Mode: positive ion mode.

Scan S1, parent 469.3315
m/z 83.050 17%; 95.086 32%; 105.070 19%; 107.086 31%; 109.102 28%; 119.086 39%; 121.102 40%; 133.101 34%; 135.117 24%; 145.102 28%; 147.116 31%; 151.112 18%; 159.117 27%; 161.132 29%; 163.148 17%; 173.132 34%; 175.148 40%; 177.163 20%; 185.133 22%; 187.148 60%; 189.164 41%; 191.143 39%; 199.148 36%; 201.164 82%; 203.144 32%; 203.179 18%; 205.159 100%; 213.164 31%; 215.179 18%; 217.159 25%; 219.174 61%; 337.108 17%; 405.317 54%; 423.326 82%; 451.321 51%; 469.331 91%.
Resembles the [M+H]+ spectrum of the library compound (C=C(C)C1CCC2(C(=O)O)CCC3(C)C(CCC4C5(C)CCC(=O)C(C)(C)C5C(O)CC43C)C12, m/z 471.3469); the precursor differs by -H2. Ion C30H45O4+, neutral C30H44O4. Suggests two fewer hydrogens (one more ring or double bond). Treat the relationship as a lead only. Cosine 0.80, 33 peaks. Observed at 291 s.
Assigned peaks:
469.331 = precursor
451.321 = C30H43O3+ (H2O lost)
405.317 = C29H41O+ (CH2O2 + H2O lost)
219.174 = C15H23O+
217.159 = C15H21O+
215.179 = C16H23+
213.164 = C16H21+
205.159 = C14H21O+
203.179 = C15H23+
203.144 = C14H19O+
201.164 = C15H21+
199.148 = C15H19+
191.143 = C13H19O+
189.164 = C14H21+
187.148 = C14H19+
185.133 = C14H17+
177.163 = C13H21+
175.148 = C13H19+
173.132 = C13H17+
163.148 = C12H19+
161.132 = C12H17+
159.117 = C12H15+
147.116 = C11H15+
145.102 = C11H13+
135.117 = C10H15+
133.101 = C10H13+
121.102 = C9H13+
119.086 = C9H11+
109.102 = C8H13+
107.086 = C8H11+
105.070 = C8H9+
95.086 = C7H11+

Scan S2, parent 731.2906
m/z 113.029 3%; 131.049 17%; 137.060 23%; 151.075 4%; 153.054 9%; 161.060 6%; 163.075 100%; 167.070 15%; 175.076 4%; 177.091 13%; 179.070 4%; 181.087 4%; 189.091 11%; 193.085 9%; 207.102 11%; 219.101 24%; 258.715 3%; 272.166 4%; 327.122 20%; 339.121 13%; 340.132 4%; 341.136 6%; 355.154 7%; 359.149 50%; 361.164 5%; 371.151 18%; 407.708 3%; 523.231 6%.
Composition C37H47O15+; not identified further. Observed at 291 s.
Assigned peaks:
523.231 = C30H35O8+
371.151 = C21H23O6+
361.164 = C20H25O6+
359.149 = C20H23O6+
355.154 = C21H23O5+
339.121 = C20H19O5+
327.122 = C19H19O5+
219.101 = C13H15O3+
207.102 = C12H15O3+
193.085 = C11H13O3+
189.091 = C12H13O2+
179.070 = C10H11O3+
177.091 = C11H13O2+
167.070 = C9H11O3+
163.075 = C10H11O2+
161.060 = C10H9O2+
153.054 = C8H9O3+
137.060 = C8H9O2+
131.049 = C9H7O+

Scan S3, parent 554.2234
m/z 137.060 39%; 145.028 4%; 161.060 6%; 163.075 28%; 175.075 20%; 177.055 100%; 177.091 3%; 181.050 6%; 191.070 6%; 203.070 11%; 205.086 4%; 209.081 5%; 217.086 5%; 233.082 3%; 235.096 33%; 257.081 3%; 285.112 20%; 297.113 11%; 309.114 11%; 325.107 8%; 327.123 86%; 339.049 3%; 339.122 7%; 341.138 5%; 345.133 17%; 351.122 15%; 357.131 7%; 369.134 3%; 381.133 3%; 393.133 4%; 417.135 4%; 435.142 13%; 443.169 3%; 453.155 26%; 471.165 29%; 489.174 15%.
Ion C26H36NO12+, likely [M+NH4]+ of C26H32O12; structure open. Observed at 285 s.
Assigned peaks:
489.174 = C25H29O10+ (CH7NO2 lost)
471.165 = C25H27O9+ (CH9NO3 lost)
453.155 = C25H25O8+
435.142 = C25H23O7+
357.131 = C20H21O6+
345.133 = C19H21O6+
341.138 = C20H21O5+
327.123 = C19H19O5+
297.113 = C18H17O4+
285.112 = C17H17O4+
235.096 = C13H15O4+
217.086 = C13H13O3+
209.081 = C11H13O4+
205.086 = C12H13O3+
203.070 = C12H11O3+
191.070 = C11H11O3+
181.050 = C9H9O4+
177.055 = C10H9O3+
175.075 = C11H11O2+
163.075 = C10H11O2+
161.060 = C10H9O2+
137.060 = C8H9O2+

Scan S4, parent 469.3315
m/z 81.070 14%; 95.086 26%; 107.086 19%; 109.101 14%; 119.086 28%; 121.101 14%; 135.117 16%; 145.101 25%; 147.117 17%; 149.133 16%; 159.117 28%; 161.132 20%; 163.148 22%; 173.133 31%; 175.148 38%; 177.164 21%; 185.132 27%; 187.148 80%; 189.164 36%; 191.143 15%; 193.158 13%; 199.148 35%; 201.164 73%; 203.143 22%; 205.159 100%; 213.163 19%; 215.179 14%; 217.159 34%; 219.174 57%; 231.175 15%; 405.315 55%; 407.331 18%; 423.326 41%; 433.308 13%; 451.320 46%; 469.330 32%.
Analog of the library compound (C=C(C)C1CCC2(C(=O)O)CCC3(C)C(CCC4C5(C)CCC(=O)C(C)(C)C5C(O)CC43C)C12); mass difference -2.0157, -H2. Formula C30H44O4, [M+H]+. Treat the relationship as a lead only. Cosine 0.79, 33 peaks. Observed at 286 s.
Assigned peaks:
469.330 = precursor
451.320 = C30H43O3+ (H2O lost)
433.308 = C30H41O2+ (2 H2O lost)
407.331 = C29H43O+ (CH2O3 lost)
405.315 = C29H41O+ (CH2O2 + H2O lost)
231.175 = C16H23O+
219.174 = C15H23O+
217.159 = C15H21O+
215.179 = C16H23+
213.163 = C16H21+
205.159 = C14H21O+
203.143 = C14H19O+
201.164 = C15H21+
199.148 = C15H19+
193.158 = C13H21O+
191.143 = C13H19O+
189.164 = C14H21+
187.148 = C14H19+
185.132 = C14H17+
177.164 = C13H21+
175.148 = C13H19+
173.133 = C13H17+
163.148 = C12H19+
161.132 = C12H17+
159.117 = C12H15+
149.133 = C11H17+
147.117 = C11H15+
145.101 = C11H13+
135.117 = C10H15+
121.101 = C9H13+
119.086 = C9H11+
109.101 = C8H13+
107.086 = C8H11+
95.086 = C7H11+
81.070 = C6H9+

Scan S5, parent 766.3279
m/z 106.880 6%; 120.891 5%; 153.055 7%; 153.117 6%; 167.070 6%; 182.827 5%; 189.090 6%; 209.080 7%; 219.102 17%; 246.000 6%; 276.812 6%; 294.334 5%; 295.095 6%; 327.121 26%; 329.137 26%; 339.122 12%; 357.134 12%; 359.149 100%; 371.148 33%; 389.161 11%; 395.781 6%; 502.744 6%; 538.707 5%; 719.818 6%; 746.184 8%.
Ion C37H52NO16+, likely [M+NH4]+ of C37H48O16; structure open. Observed at 285 s.
Assigned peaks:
389.161 = C21H25O7+
371.148 = C21H23O6+
359.149 = C20H23O6+
357.134 = C20H21O6+
339.122 = C20H19O5+
329.137 = C19H21O5+
327.121 = C19H19O5+
295.095 = C18H15O4+
219.102 = C13H15O3+
209.080 = C11H13O4+
189.090 = C12H13O2+
167.070 = C9H11O3+
153.055 = C8H9O3+

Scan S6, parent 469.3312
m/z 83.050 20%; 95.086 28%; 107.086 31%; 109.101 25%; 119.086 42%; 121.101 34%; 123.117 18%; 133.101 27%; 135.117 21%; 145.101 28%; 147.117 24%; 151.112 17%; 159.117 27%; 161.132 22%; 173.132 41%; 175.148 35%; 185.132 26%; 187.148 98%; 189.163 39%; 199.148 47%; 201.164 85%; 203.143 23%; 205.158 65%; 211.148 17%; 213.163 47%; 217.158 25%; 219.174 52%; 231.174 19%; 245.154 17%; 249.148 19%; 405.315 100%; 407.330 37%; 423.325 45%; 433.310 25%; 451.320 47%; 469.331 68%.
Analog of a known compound (C=C(C)C1CCC2(C(=O)O)CCC3(C)C(CCC4C5(C)CCC(=O)C(C)(C)C5C(O)CC43C)C12); mass difference -2.0157, -H2. That gives C30H44O4 ([M+H]+). Treat the relationship as a lead only. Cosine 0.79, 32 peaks. Observed at 281 s.
Assigned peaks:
469.331 = precursor
451.320 = C30H43O3+ (H2O lost)
433.310 = C30H41O2+ (2 H2O lost)
407.330 = C29H43O+ (CH2O3 lost)
405.315 = C29H41O+ (CH2O2 + H2O lost)
231.174 = C16H23O+
219.174 = C15H23O+
217.158 = C15H21O+
213.163 = C16H21+
211.148 = C16H19+
205.158 = C14H21O+
203.143 = C14H19O+
201.164 = C15H21+
199.148 = C15H19+
189.163 = C14H21+
187.148 = C14H19+
185.132 = C14H17+
175.148 = C13H19+
173.132 = C13H17+
161.132 = C12H17+
159.117 = C12H15+
147.117 = C11H15+
145.101 = C11H13+
135.117 = C10H15+
133.101 = C10H13+
123.117 = C9H15+
121.101 = C9H13+
119.086 = C9H11+
109.101 = C8H13+
107.086 = C8H11+
95.086 = C7H11+

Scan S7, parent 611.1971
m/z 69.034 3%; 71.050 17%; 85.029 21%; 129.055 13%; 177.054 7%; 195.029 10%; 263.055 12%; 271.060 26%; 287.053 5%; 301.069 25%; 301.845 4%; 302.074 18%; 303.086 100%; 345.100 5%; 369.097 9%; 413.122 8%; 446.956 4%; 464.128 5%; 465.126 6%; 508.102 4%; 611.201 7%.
Neohesperidin, COc1ccc(C2CC(=O)c3c(O)cc(OC4OC(CO)C(O)C(O)C4OC4OC(C)C(O)C(O)C4O)cc3O2)cc1O or a close isomer (C28H34O15, [M+H]+). Likely class: Flavonoids. Observed at 288 s.
Possible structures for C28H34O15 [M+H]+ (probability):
30% Hesperidin, COc1ccc(C2CC(=O)c3c(O)cc(OC4OC(COC5OC(C)C(O)C(O)C5O)C(O)C(O)C4O)cc3O2)cc1O
18% Neohesperidin, COc1ccc(C2CC(=O)c3c(O)cc(OC4OC(CO)C(O)C(O)C4OC4OC(C)C(O)C(O)C4O)cc3O2)cc1O
4% Clematin, COc1cc(C2CC(=O)c3c(O)cc(OC4OC(COC5OC(C)C(O)C(O)C5O)C(O)C(O)C4O)cc3O2)ccc1O
48% other
Assigned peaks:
611.201 = precursor
465.126 = C18H25O14+
413.122 = C22H21O8+
369.097 = C20H17O7+
303.086 = C16H15O6+
301.069 = C16H13O6+
271.060 = C15H11O5+
263.055 = C13H11O6+
195.029 = C9H7O5+
177.054 = C10H9O3+
129.055 = C6H9O3+
85.029 = C4H5O2+
71.050 = C4H7O+

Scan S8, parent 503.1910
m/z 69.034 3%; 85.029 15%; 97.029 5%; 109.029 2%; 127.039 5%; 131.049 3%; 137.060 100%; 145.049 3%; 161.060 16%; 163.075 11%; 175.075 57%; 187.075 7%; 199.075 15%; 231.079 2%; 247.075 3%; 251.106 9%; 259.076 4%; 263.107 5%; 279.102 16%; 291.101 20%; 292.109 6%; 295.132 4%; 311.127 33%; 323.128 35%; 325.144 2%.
Composition C26H31O10+; not identified further. Observed at 284 s.
Assigned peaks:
323.128 = C20H19O4+
311.127 = C19H19O4+
291.101 = C19H15O3+
279.102 = C18H15O3+
263.107 = C18H15O2+
251.106 = C17H15O2+
199.075 = C13H11O2+
187.075 = C12H11O2+
175.075 = C11H11O2+
163.075 = C10H11O2+
161.060 = C10H9O2+
137.060 = C8H9O2+
127.039 = C6H7O3+
97.029 = C5H5O2+
85.029 = C4H5O2+

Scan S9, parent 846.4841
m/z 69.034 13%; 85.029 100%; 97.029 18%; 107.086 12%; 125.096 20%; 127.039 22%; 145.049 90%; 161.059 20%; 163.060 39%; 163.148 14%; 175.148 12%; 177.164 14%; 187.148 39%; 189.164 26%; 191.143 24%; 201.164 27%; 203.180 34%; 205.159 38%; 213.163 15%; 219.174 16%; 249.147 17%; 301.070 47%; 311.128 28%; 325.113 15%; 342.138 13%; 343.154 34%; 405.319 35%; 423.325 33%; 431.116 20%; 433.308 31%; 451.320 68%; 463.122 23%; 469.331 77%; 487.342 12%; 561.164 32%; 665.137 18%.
Ion C42H72NO16+, likely [M+NH4]+ of C42H68O16; structure open. Likely class: Prenol lipids. Observed at 283 s.
Assigned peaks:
487.342 = C30H47O5+
469.331 = C30H45O4+
463.122 = C22H23O11+
451.320 = C30H43O3+
433.308 = C30H41O2+
423.325 = C29H43O2+
343.154 = C20H23O5+
342.138 = C12H24NO10+
325.113 = C12H21O10+
311.128 = C19H19O4+
301.070 = C16H13O6+
219.174 = C15H23O+
213.163 = C16H21+
205.159 = C14H21O+
203.180 = C15H23+
201.164 = C15H21+
191.143 = C13H19O+
189.164 = C14H21+
187.148 = C14H19+
177.164 = C13H21+
175.148 = C13H19+
163.148 = C12H19+
163.060 = C6H11O5+
161.059 = C10H9O2+
145.049 = C6H9O4+
127.039 = C6H7O3+
125.096 = C8H13O+
107.086 = C8H11+
97.029 = C5H5O2+
85.029 = C4H5O2+
69.034 = C4H5O+

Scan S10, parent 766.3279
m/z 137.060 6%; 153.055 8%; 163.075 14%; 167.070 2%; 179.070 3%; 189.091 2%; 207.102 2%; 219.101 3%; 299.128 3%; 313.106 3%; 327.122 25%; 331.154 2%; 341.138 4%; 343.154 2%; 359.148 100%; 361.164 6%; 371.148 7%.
Ion C37H52NO16+, likely [M+NH4]+ of C37H48O16; structure open. Likely class: 2-arylbenzofuran flavonoids. Observed at 290 s.
Assigned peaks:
371.148 = C21H23O6+
361.164 = C20H25O6+
359.148 = C20H23O6+
341.138 = C20H21O5+
327.122 = C19H19O5+
163.075 = C10H11O2+
153.055 = C8H9O3+
137.060 = C8H9O2+

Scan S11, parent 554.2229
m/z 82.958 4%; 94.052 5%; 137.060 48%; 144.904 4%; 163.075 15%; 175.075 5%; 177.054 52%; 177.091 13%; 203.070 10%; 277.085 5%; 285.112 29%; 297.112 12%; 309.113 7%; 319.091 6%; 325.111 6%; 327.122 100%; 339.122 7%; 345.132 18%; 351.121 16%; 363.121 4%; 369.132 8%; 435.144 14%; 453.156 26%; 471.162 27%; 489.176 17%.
Ion C26H36NO12+, likely [M+NH4]+ of C26H32O12; structure open. Observed at 282 s.
Assigned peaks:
489.176 = C25H29O10+ (CH7NO2 lost)
471.162 = C25H27O9+ (CH9NO3 lost)
453.156 = C25H25O8+
435.144 = C25H23O7+
345.132 = C19H21O6+
327.122 = C19H19O5+
297.112 = C18H17O4+
285.112 = C17H17O4+
277.085 = C18H13O3+
203.070 = C12H11O3+
177.091 = C11H13O2+
177.054 = C10H9O3+
175.075 = C11H11O2+
163.075 = C10H11O2+
137.060 = C8H9O2+

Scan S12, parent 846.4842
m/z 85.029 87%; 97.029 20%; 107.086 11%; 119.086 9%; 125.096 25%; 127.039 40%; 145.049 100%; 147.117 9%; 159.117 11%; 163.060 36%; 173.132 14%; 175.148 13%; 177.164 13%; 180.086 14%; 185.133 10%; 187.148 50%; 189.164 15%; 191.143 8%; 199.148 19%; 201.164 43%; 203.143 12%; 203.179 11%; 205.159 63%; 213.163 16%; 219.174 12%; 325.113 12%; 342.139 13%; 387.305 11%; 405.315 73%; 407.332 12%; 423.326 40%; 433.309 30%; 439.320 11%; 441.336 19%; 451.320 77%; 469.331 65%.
Ion C42H72NO16+, likely [M+NH4]+ of C42H68O16; structure open. Likely class: Prenol lipids. Observed at 281 s.
Assigned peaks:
469.331 = C30H45O4+
451.320 = C30H43O3+
441.336 = C29H45O3+
439.320 = C29H43O3+
433.309 = C30H41O2+
423.326 = C29H43O2+
407.332 = C29H43O+
405.315 = C29H41O+
387.305 = C29H39+
342.139 = C12H24NO10+
325.113 = C12H21O10+
219.174 = C15H23O+
213.163 = C16H21+
205.159 = C14H21O+
203.179 = C15H23+
203.143 = C14H19O+
201.164 = C15H21+
199.148 = C15H19+
191.143 = C13H19O+
189.164 = C14H21+
187.148 = C14H19+
185.133 = C14H17+
180.086 = C6H14NO5+
177.164 = C13H21+
175.148 = C13H19+
173.132 = C13H17+
163.060 = C6H11O5+
159.117 = C12H15+
147.117 = C11H15+
145.049 = C6H9O4+
127.039 = C6H7O3+
125.096 = C8H13O+
119.086 = C9H11+
107.086 = C8H11+
97.029 = C5H5O2+
85.029 = C4H5O2+

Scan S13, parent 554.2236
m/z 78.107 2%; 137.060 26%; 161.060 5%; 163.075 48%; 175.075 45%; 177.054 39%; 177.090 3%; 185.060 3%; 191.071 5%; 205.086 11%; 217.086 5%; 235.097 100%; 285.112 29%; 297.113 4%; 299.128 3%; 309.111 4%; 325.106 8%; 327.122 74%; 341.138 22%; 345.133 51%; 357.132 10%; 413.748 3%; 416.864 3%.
Ion C26H36NO12+, likely [M+NH4]+ of C26H32O12; structure open. Observed at 287 s.
Possible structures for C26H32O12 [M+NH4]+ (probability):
8% COc1cc(C2Oc3c(OC)cc(CCC(=O)O)cc3C2COC2OC(CO)C(O)C(O)C2O)ccc1O (in silico)
6% 1-Hydroxypinoresinol 1-O-glucoside, COc1cc(C2OCC3(OC4OC(CO)C(O)C(O)C4O)C(c4ccc(O)c(OC)c4)OCC23)ccc1O
86% other
Assigned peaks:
357.132 = C20H21O6+
345.133 = C19H21O6+
341.138 = C20H21O5+
327.122 = C19H19O5+
297.113 = C18H17O4+
285.112 = C17H17O4+
235.097 = C13H15O4+
217.086 = C13H13O3+
205.086 = C12H13O3+
191.071 = C11H11O3+
177.054 = C10H9O3+
175.075 = C11H11O2+
163.075 = C10H11O2+
161.060 = C10H9O2+
137.060 = C8H9O2+

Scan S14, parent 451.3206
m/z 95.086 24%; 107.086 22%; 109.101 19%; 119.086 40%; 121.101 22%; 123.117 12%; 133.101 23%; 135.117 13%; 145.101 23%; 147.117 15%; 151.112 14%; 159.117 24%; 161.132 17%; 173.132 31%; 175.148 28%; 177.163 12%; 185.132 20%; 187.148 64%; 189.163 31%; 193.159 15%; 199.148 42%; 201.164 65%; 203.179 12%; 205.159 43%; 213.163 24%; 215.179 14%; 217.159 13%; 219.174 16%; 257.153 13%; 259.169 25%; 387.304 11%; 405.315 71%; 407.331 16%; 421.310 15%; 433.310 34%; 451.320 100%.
Composition C30H43O3+; not identified further. Likely class: Prenol lipids. Observed at 281 s.
Assigned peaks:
451.320 = precursor
433.310 = C30H41O2+ (H2O lost)
421.310 = C29H41O2+ (CH2O lost)
407.331 = C29H43O+ (CO2 lost)
405.315 = C29H41O+ (CH2O2 lost)
387.304 = C29H39+ (CH2O2 + H2O lost)
259.169 = C17H23O2+
257.153 = C17H21O2+
219.174 = C15H23O+
217.159 = C15H21O+
215.179 = C16H23+
213.163 = C16H21+
205.159 = C14H21O+
203.179 = C15H23+
201.164 = C15H21+
199.148 = C15H19+
193.159 = C13H21O+
189.163 = C14H21+
187.148 = C14H19+
185.132 = C14H17+
177.163 = C13H21+
175.148 = C13H19+
173.132 = C13H17+
161.132 = C12H17+
159.117 = C12H15+
151.112 = C10H15O+
147.117 = C11H15+
145.101 = C11H13+
135.117 = C10H15+
133.101 = C10H13+
123.117 = C9H15+
121.101 = C9H13+
119.086 = C9H11+
109.101 = C8H13+
107.086 = C8H11+
95.086 = C7H11+

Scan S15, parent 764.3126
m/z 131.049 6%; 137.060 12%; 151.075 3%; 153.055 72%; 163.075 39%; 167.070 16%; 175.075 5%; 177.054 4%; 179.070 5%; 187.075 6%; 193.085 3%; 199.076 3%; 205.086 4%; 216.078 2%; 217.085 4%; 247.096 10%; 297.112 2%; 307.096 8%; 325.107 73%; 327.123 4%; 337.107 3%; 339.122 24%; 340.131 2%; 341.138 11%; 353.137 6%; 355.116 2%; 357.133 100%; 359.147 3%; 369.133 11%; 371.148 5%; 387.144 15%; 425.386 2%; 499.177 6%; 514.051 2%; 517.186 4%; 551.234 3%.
Ion C37H50NO16+, likely [M+NH4]+ of C37H46O16; structure open. Observed at 290 s.
Possible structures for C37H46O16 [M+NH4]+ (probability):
12% COc1cc(C(O)C(CO)Oc2c(OC)cc(C3Oc4c(OC)cc(C=CCO)cc4C3COC3OC(CO)C(O)C(O)C3O)cc2OC)ccc1O
3% COc1cc(C(O)C(CO)Oc2c(OC)cc(C3Oc4c(OC)cc(C=CCO)cc4C3CO)cc2OC)ccc1OC1OC(CO)C(O)C(O)C1O (in silico)
85% other
Assigned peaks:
387.144 = C21H23O7+
371.148 = C21H23O6+
369.133 = C21H21O6+
357.133 = C20H21O6+
353.137 = C21H21O5+
341.138 = C20H21O5+
339.122 = C20H19O5+
325.107 = C19H17O5+
307.096 = C19H15O4+
247.096 = C14H15O4+
205.086 = C12H13O3+
187.075 = C12H11O2+
179.070 = C10H11O3+
177.054 = C10H9O3+
175.075 = C11H11O2+
167.070 = C9H11O3+
163.075 = C10H11O2+
153.055 = C8H9O3+
137.060 = C8H9O2+
131.049 = C9H7O+

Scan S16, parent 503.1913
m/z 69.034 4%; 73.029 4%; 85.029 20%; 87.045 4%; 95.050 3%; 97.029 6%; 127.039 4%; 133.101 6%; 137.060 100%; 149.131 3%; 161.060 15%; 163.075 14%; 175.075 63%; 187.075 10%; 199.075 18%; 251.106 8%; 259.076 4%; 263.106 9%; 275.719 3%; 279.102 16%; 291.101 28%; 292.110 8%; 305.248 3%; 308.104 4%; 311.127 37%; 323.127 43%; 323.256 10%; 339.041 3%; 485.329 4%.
Composition C26H31O10+; not identified further. Observed at 286 s.
Assigned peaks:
323.127 = C20H19O4+
311.127 = C19H19O4+
291.101 = C19H15O3+
279.102 = C18H15O3+
263.106 = C18H15O2+
259.076 = C18H11O2+
251.106 = C17H15O2+
199.075 = C13H11O2+
187.075 = C12H11O2+
175.075 = C11H11O2+
163.075 = C10H11O2+
161.060 = C10H9O2+
137.060 = C8H9O2+
133.101 = C10H13+
127.039 = C6H7O3+
97.029 = C5H5O2+
87.045 = C4H7O2+
85.029 = C4H5O2+
69.034 = C4H5O+

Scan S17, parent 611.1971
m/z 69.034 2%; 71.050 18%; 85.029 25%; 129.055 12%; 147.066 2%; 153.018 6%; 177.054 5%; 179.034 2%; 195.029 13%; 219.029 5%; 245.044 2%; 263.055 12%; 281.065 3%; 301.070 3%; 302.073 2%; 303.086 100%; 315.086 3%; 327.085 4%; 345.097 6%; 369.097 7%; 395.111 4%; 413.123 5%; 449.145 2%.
Neutral formula C28H34O15 ([M+H]+); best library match Neohesperidin, SMILES C1(OC2OC(C)C(O)C(O)C2O)C(Oc2cc(O)c3c(c2)OC(c2ccc(OC)c(O)c2)CC3=O)OC(CO)C(O)C1O. The isomer Hesperidin (COc1ccc(C2CC(=O)c3c(O)cc(OC4OC(COC5OC(C)C(O)C(O)C5O)C(O)C(O)C4O)cc3O2)cc1O) fits about as well. Class: Phenylpropanoids and polyketides > Flavonoids. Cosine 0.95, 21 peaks. Observed at 287 s.
Assigned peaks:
449.145 = C22H25O10+
413.123 = C22H21O8+
369.097 = C20H17O7+
345.097 = C18H17O7+
327.085 = C18H15O6+
315.086 = C17H15O6+
303.086 = C16H15O6+
281.065 = C13H13O7+
263.055 = C13H11O6+
245.044 = C13H9O5+
219.029 = C11H7O5+
195.029 = C9H7O5+
179.034 = C9H7O4+
177.054 = C10H9O3+
153.018 = C7H5O4+
147.066 = C6H11O4+
129.055 = C6H9O3+
85.029 = C4H5O2+
71.050 = C4H7O+
69.034 = C4H5O+

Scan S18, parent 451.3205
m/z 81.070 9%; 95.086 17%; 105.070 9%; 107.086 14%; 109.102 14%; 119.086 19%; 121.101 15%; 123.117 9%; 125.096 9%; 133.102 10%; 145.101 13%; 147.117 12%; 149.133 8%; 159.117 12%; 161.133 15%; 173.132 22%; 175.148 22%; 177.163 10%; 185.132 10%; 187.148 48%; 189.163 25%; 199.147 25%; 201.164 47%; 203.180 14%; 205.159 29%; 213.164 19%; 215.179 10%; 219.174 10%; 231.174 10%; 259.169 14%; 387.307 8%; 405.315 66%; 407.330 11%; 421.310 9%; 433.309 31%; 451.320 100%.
Composition C30H43O3+; not identified further. Likely class: Prenol lipids. Observed at 282 s.
Assigned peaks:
451.320 = precursor
433.309 = C30H41O2+ (H2O lost)
421.310 = C29H41O2+ (CH2O lost)
407.330 = C29H43O+ (CO2 lost)
405.315 = C29H41O+ (CH2O2 lost)
387.307 = C29H39+ (CH2O2 + H2O lost)
259.169 = C17H23O2+
231.174 = C16H23O+
219.174 = C15H23O+
215.179 = C16H23+
213.164 = C16H21+
205.159 = C14H21O+
203.180 = C15H23+
201.164 = C15H21+
199.147 = C15H19+
189.163 = C14H21+
187.148 = C14H19+
185.132 = C14H17+
177.163 = C13H21+
175.148 = C13H19+
173.132 = C13H17+
161.133 = C12H17+
159.117 = C12H15+
149.133 = C11H17+
147.117 = C11H15+
145.101 = C11H13+
133.102 = C10H13+
125.096 = C8H13O+
123.117 = C9H15+
121.101 = C9H13+
119.086 = C9H11+
109.102 = C8H13+
107.086 = C8H11+
105.070 = C8H9+
95.086 = C7H11+
81.070 = C6H9+

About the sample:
Sample origin: Pycnanthemum tenuifolium
MS platform: Orbitrap Fusion
Run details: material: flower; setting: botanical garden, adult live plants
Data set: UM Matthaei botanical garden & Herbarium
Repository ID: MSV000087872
